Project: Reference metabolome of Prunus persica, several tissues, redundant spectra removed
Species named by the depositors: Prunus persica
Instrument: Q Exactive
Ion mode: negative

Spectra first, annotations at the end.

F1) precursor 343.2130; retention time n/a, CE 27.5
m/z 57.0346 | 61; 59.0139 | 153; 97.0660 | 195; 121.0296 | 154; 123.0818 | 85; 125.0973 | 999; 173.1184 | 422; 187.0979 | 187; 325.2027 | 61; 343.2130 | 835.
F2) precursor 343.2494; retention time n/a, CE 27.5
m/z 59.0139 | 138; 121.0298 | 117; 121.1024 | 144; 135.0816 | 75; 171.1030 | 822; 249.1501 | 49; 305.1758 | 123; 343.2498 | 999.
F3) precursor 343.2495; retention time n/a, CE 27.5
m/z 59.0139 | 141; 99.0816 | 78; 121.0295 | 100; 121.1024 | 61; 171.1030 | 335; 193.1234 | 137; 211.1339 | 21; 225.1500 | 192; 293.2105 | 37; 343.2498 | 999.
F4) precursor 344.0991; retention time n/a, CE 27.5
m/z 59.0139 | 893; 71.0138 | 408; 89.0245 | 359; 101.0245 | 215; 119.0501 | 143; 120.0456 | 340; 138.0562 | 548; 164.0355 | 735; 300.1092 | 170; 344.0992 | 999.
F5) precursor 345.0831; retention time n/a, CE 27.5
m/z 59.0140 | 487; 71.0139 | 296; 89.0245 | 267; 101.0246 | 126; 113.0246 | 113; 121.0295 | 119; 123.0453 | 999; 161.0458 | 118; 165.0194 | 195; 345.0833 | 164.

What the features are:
F1 (343.2130): Ion C18H31O6-, likely [M-H]- of C18H32O6; structure open.
Ranked candidates for C18H32O6 [M-H]-: O=C(O)CCCCCCCCOC(=O)CCCCCCCC(=O)O (in silico): 0.19 | none of these: 0.81
F2 (343.2494): Ion C19H35O5-, likely [M-H]- of C19H36O5; structure open. Class: Fatty Acyls. (p = 0.94).
Ranked candidates for C19H36O5 [M-H]-: 9,13-dihydroxy-10-methoxyoctadec-11-enoic acid, CCCCCC(O)C=CC(OC)C(O)CCCCCCCC(=O)O: 0.30 | 9,12-dihydroxy-13-methoxyoctadec-10-enoic acid, CCCCCC(OC)C(O)C=CC(O)CCCCCCCC(=O)O: 0.06 | 9,13-dihydroxy-12-methoxyoctadec-10-enoic acid, CCCCCC(O)C(C=CC(O)CCCCCCCC(=O)O)OC: 0.05 | none of these: 0.59
F3 (343.2495): Ion C19H35O5-, likely [M-H]- of C19H36O5; structure open. Class: Fatty Acyls.
Ranked candidates for C19H36O5 [M-H]-: 9,13-dihydroxy-12-methoxyoctadec-10-enoic acid, CCCCCC(O)C(C=CC(O)CCCCCCCC(=O)O)OC: 0.30 | 9,13-dihydroxy-10-methoxyoctadec-11-enoic acid, CCCCCC(O)C=CC(OC)C(O)CCCCCCCC(=O)O: 0.05 | 12,13-dihydroxy-11-methoxy-9-octadecenoic acid, CCCCCC(O)C(O)C(C=CCCCCCCCC(=O)O)OC: 0.04 | none of these: 0.61
F4 (344.0991): Ion C14H18NO9-, likely [M-H]- of C14H19NO9; structure open. (p = 0.99).
Ranked candidates for C14H19NO9 [M-H]-: Cc1ncc(COC2OC(CO)C(O)C(O)C2O)c(C(=O)O)c1O (in silico): 0.12 | none of these: 0.88
F5 (345.0831): Ion C14H17O10-, likely [M-H]- of C14H18O10; structure open.
